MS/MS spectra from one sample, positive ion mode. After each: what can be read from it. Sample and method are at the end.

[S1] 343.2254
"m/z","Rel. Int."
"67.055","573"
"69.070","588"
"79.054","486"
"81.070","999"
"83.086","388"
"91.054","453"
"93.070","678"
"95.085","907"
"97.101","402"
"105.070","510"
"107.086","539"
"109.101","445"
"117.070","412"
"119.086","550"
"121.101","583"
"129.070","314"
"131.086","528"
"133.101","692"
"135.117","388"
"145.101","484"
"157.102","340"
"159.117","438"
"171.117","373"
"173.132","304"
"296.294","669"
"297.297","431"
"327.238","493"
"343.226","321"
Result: The ion is C22H31O3+. Observed at 308 s.
Peak assignments: 67.055: C5H7+; 69.070: C5H9+; 79.054: C6H7+; 81.070: C6H9+; 83.086: C6H11+; 91.054: C7H7+; 93.070: C7H9+; 95.085: C7H11+; 97.101: C7H13+; 105.070: C8H9+; 107.086: C8H11+; 109.101: C8H13+; 117.070: C9H9+; 119.086: C9H11+; 121.101: C9H13+; 129.070: C10H9+; 131.086: C10H11+; 133.101: C10H13+; 135.117: C10H15+; 145.101: C11H13+ loss of C11H18O3; 157.102: C12H13+ loss of C10H18O3; 159.117: C12H15+ loss of C10H16O3; 171.117: C13H15+ loss of C9H16O3; 173.132: C13H17+ loss of C9H14O3; 343.226: C22H31O3+ (precursor)

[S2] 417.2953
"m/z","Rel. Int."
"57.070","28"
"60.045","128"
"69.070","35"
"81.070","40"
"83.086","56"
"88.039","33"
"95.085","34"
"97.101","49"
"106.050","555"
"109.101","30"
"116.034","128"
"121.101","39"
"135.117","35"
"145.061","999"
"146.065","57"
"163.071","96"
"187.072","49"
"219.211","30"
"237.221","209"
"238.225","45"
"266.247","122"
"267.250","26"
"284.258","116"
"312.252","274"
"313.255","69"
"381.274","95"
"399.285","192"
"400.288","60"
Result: Likely formula C21H40N2O6 ([M+H]+, ion C21H41N2O6+). Likely class: Carboxylic acids and derivatives. Observed at 308 s.
Structure candidates for C21H40N2O6 [M+H]+, most likely first: CCCCCCCCCCCCCC(O)CC(=O)NCC(=O)NC(CO)C(=O)O (in silico) (0.15); CC(C)CCCCCCCCCCC(O)CC(=O)NCC(=O)NC(CO)C(=O)O (in silico) (0.06); none of these (0.79)
Peak assignments: 60.045: C2H6NO+; 83.086: C6H11+; 97.101: C7H13+; 106.050: C3H8NO3+; 116.034: C4H6NO3+; 145.061: C5H9N2O3+; 163.071: C5H11N2O4+; 187.072: C7H11N2O4+; 237.221: C16H29O+ loss of C5H12N2O5; 266.247: C17H32NO+ loss of C4H9NO5; 284.258: C17H34NO2+ loss of C4H7NO4; 312.252: C18H34NO3+ loss of C3H7NO3; 381.274: C21H37N2O4+ loss of 2 H2O; 399.285: C21H39N2O5+ loss of H2O

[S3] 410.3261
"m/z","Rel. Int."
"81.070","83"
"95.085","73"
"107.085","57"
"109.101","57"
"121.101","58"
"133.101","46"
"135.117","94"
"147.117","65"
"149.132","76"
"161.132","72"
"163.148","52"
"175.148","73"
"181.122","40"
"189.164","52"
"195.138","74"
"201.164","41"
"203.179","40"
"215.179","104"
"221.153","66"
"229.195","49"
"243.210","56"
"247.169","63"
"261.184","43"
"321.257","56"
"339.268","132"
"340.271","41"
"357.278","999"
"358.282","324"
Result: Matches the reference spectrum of Deoxycholic acid. Formula C24H40O4, ion [M+NH4]+, structure CC(CCC(=O)O)C1CCC2C3CCC4CC(O)CCC4(C)C3CC(O)C12C. Ambiguous: ChenoDeoxyCholic acid (CC(CCC(=O)O)C1CCC2C3C(O)CC4CC(O)CCC4(C)C3CCC12C) fits too. Observed at 301 s.
Peak assignments: 81.070: C6H9+; 95.085: C7H11+; 107.085: C8H11+; 109.101: C8H13+; 121.101: C9H13+; 133.101: C10H13+; 135.117: C10H15+; 147.117: C11H15+; 149.132: C11H17+; 161.132: C12H17+; 163.148: C12H19+; 175.148: C13H19+; 181.122: C11H17O2+; 189.164: C14H21+; 195.138: C12H19O2+; 201.164: C15H21+; 215.179: C16H23+ loss of C8H21NO4; 221.153: C14H21O2+ loss of C10H23NO2; 321.257: C24H33+ loss of H11NO4; 339.268: C24H35O+ loss of H9NO3; 357.278: C24H37O2+ loss of 2 H2O + NH3

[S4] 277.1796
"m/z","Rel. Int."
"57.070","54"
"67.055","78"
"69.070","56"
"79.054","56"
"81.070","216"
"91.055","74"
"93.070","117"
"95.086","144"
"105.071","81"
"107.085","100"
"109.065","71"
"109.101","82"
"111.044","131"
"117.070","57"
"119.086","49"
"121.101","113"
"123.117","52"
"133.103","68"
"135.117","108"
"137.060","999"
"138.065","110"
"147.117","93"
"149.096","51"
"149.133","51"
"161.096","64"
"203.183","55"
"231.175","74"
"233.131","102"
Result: The ion is C17H25O3+. Observed at 304 s.
Peak assignments: 57.070: C4H9+; 67.055: C5H7+; 69.070: C5H9+; 79.054: C6H7+ loss of C11H18O3; 81.070: C6H9+ loss of C11H16O3; 91.055: C7H7+ loss of C10H18O3; 93.070: C7H9+ loss of C10H16O3; 95.086: C7H11+ loss of C10H14O3; 105.071: C8H9+ loss of C9H16O3; 107.085: C8H11+ loss of C9H14O3; 109.065: C7H9O+ loss of C10H16O2; 109.101: C8H13+ loss of C9H12O3; 111.044: C6H7O2+ loss of C11H18O; 117.070: C9H9+ loss of C8H16O3; 119.086: C9H11+ loss of C8H14O3; 121.101: C9H13+ loss of C8H12O3; 123.117: C9H15+ loss of C8H10O3; 135.117: C10H15+ loss of C7H10O3; 137.060: C8H9O2+ loss of C9H16O; 147.117: C11H15+ loss of C6H10O3; 149.096: C10H13O+ loss of C7H12O2; 149.133: C11H17+ loss of C6H8O3; 161.096: C11H13O+ loss of C6H12O2; 231.175: C16H23O+ loss of CH2O2

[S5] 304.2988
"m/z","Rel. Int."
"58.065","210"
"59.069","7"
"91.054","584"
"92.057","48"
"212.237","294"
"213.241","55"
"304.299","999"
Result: [M]+ of C21H38N: Benzododecinium, CCCCCCCCCCCC[N+](C)(C)Cc1ccccc1, or an isomer much like it. Likely class: Benzene and substituted derivatives. Observed at 306 s.
Structure candidates for C21H38N [M]+, most likely first: Benzododecinium, CCCCCCCCCCCC[N+](C)(C)Cc1ccccc1 (0.97); none of these (0.03)
Peak assignments: 58.065: C3H8N+; 91.054: C7H7+; 212.237: C14H30N+ loss of C7H8; 304.299: C21H38N+ (precursor)

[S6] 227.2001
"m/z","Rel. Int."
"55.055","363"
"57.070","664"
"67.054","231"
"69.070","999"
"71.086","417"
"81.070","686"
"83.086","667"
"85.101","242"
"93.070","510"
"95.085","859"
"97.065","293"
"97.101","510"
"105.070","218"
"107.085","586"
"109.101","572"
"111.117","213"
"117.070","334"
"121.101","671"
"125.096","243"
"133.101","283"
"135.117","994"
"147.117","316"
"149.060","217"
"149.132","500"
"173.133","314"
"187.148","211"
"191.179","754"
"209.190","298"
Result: The ion is C14H27O2+. Observed at 300 s.
Peak assignments: 55.055: C4H7+ loss of C10H20O2; 57.070: C4H9+ loss of C10H18O2; 67.054: C5H7+ loss of C9H20O2; 69.070: C5H9+ loss of C9H18O2; 71.086: C5H11+ loss of C9H16O2; 81.070: C6H9+ loss of C8H18O2; 83.086: C6H11+ loss of C8H16O2; 85.101: C6H13+ loss of C8H14O2; 93.070: C7H9+ loss of C7H18O2; 95.085: C7H11+ loss of C7H16O2; 97.065: C6H9O+ loss of C8H18O; 97.101: C7H13+ loss of C7H14O2; 105.070: C8H9+ loss of C6H18O2; 107.085: C8H11+ loss of C6H16O2; 109.101: C8H13+ loss of C6H14O2; 111.117: C8H15+ loss of C6H12O2; 121.101: C9H13+ loss of C5H14O2; 125.096: C8H13O+ loss of C6H14O; 147.117: C11H15+ loss of C3H12O2; 149.132: C11H17+ loss of C3H10O2; 191.179: C14H23+ loss of 2 H2O; 209.190: C14H25O+ loss of H2O

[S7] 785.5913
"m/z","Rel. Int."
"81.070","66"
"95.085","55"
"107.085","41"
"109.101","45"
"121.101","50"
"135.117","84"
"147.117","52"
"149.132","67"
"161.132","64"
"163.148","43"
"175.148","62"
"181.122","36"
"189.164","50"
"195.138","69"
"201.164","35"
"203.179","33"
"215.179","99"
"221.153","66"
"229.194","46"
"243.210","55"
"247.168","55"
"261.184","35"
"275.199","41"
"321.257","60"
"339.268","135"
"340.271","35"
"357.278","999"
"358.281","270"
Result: The ion is C48H81O8+. Likely class: Steroids and steroid derivatives. Observed at 301 s.
Structure candidates for C24H40O4 [2M+H]+, most likely first: ChenoDeoxyCholic acid, CC(CCC(=O)O)C1CCC2C3C(O)CC4CC(O)CCC4(C)C3CCC12C (0.27); Deoxycholic acid, CC(CCC(=O)O)C1CCC2C3CCC4CC(O)CCC4(C)C3CC(O)C12C (0.17); Hyodeoxycholic acid, CC(CCC(=O)O)C1CCC2C3CC(O)C4CC(O)CCC4(C)C3CCC12C (0.13); 1beta,3alpha-Dihydroxy-5beta-cholan-24-oic Acid, CC(CCC(=O)O)C1CCC2C3CCC4CC(O)CC(O)C4(C)C3CCC12C (0.08); CC(CCC(=O)O)C1CCC2C3CCC4CC(O)CCC4(C)C3C(O)CC12C (0.08); none of these (0.27)
Peak assignments: 81.070: C6H9+; 95.085: C7H11+; 107.085: C8H11+; 109.101: C8H13+; 121.101: C9H13+; 135.117: C10H15+; 147.117: C11H15+; 149.132: C11H17+; 161.132: C12H17+; 163.148: C12H19+; 175.148: C13H19+; 189.164: C14H21+; 195.138: C12H19O2+; 215.179: C16H23+; 221.153: C14H21O2+; 229.194: C17H25+; 243.210: C18H27+; 247.168: C16H23O2+; 275.199: C18H27O2+; 321.257: C24H33+; 339.268: C24H35O+; 357.278: C24H37O2+

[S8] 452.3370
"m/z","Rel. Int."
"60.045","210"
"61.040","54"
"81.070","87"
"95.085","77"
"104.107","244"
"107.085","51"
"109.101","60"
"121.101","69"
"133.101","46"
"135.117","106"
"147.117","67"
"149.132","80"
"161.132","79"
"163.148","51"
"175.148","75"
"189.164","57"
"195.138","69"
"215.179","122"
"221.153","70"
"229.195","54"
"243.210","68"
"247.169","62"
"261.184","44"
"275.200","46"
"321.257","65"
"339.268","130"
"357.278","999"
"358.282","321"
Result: The ion is C26H46NO5+. Likely class: Steroids and steroid derivatives. Observed at 302 s.
Peak assignments: 81.070: C6H9+; 95.085: C7H11+; 107.085: C8H11+; 109.101: C8H13+; 121.101: C9H13+; 133.101: C10H13+; 135.117: C10H15+; 147.117: C11H15+; 149.132: C11H17+; 161.132: C12H17+; 163.148: C12H19+; 175.148: C13H19+; 189.164: C14H21+; 195.138: C12H19O2+; 215.179: C16H23+; 221.153: C14H21O2+; 229.195: C17H25+; 243.210: C18H27+; 247.169: C16H23O2+; 261.184: C17H25O2+ loss of C9H21NO3; 275.200: C18H27O2+ loss of C8H19NO3; 321.257: C24H33+ loss of C2H13NO5; 339.268: C24H35O+ loss of C2H11NO4; 357.278: C24H37O2+ loss of C2H9NO3

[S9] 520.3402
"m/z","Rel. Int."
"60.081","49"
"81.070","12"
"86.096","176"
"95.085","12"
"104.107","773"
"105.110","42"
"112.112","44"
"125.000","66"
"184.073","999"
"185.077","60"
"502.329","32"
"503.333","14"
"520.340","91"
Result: Level 3: LPC 18:2 | C26H50NO7P | [M+H]+. Observed at 306 s.
Peak assignments: 60.081: C3H10N+; 86.096: C5H12N+; 104.107: C5H14NO+; 112.112: C7H14N+; 125.000: C2H6O4P+; 184.073: C5H15NO4P+; 520.340: C26H51NO7P+ (precursor)

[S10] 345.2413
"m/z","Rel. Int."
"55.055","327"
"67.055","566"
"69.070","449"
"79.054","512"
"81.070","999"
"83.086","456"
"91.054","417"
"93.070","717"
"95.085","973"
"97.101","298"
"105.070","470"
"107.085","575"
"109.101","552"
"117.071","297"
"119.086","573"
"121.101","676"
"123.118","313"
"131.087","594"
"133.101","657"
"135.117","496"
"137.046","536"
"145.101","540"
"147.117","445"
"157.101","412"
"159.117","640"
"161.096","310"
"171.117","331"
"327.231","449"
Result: Best ion formula, uncertain: C22H33O3+. Observed at 304 s.
Peak assignments: 55.055: C4H7+; 67.055: C5H7+; 69.070: C5H9+; 79.054: C6H7+; 81.070: C6H9+; 83.086: C6H11+; 91.054: C7H7+; 93.070: C7H9+; 95.085: C7H11+; 97.101: C7H13+; 105.070: C8H9+; 107.085: C8H11+; 109.101: C8H13+; 119.086: C9H11+; 121.101: C9H13+; 123.118: C9H15+; 133.101: C10H13+; 135.117: C10H15+; 145.101: C11H13+; 147.117: C11H15+ loss of C11H18O3; 157.101: C12H13+ loss of C10H20O3; 159.117: C12H15+ loss of C10H18O3; 161.096: C11H13O+ loss of C11H20O2; 171.117: C13H15+ loss of C9H18O3; 327.231: C22H31O2+ loss of H2O

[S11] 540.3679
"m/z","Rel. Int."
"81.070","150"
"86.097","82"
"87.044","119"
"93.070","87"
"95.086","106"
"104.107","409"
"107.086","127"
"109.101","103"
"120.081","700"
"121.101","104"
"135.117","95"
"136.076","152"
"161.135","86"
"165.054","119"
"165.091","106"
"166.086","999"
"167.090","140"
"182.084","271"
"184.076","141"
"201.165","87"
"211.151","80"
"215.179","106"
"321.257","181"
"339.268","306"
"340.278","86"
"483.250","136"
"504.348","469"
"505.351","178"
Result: Putatively Phenylalanine conjugated chenodeoxycholic acid (C33H49NO5, [M+H]+): CC(CCC(=O)NC(Cc1ccccc1)C(=O)O)C1CCC2C3C(O)CC4CC(O)CCC4(C)C3CCC12C. (Lipids and lipid-like molecules / Steroids and steroid derivatives). Observed at 310 s.
Peak assignments: 81.070: C6H9+; 93.070: C7H9+ (*Cc1ccccc1); 95.086: C7H11+; 104.107: C5H14NO+; 107.086: C8H11+; 109.101: C8H13+; 120.081: C8H10N+ phenylalanine immonium; 121.101: C9H13+; 135.117: C10H15+; 136.076: C8H10NO+; 165.054: C9H9O3+; 165.091: C10H13O2+; 166.086: C9H12NO2+ (*NC(Cc1ccccc1)C(=O)O); 201.165: C15H21+; 215.179: C16H23+; 321.257: C24H33+; 339.268: C24H35O+; 504.348: C33H46NO3+ loss of 2 H2O

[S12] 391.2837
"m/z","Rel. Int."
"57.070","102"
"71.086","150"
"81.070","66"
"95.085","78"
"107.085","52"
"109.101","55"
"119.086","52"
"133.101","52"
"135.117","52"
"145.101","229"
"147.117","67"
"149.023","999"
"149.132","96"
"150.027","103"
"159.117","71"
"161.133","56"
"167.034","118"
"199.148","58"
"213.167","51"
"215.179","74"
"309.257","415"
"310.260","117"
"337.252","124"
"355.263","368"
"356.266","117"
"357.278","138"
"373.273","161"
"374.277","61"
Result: The ion is C24H39O4+. Likely class: Steroids and steroid derivatives. Possibly formed in the source. Observed at 303 s.
Peak assignments: 57.070: C4H9+; 71.086: C5H11+; 81.070: C6H9+; 95.085: C7H11+; 107.085: C8H11+; 109.101: C8H13+; 119.086: C9H11+; 133.101: C10H13+; 135.117: C10H15+; 145.101: C11H13+; 147.117: C11H15+; 149.023: C8H5O3+; 149.132: C11H17+; 159.117: C12H15+; 161.133: C12H17+; 167.034: C8H7O4+; 199.148: C15H19+ loss of C9H20O4; 215.179: C16H23+ loss of C8H16O4; 309.257: C23H33+ loss of CH6O4; 337.252: C24H33O+ loss of 3 H2O; 355.263: C24H35O2+ loss of 2 H2O; 373.273: C24H37O3+ loss of H2O

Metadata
Source: Mus musculus
MS platform: Q Exactive
Material: feces
Genotype: Ldlr knockout
Health: healthy
Treatment: air (control)
Method: RPLC positive mode Q Exactive
Time: age 14 weeks
Medium: high-fat diet
Project: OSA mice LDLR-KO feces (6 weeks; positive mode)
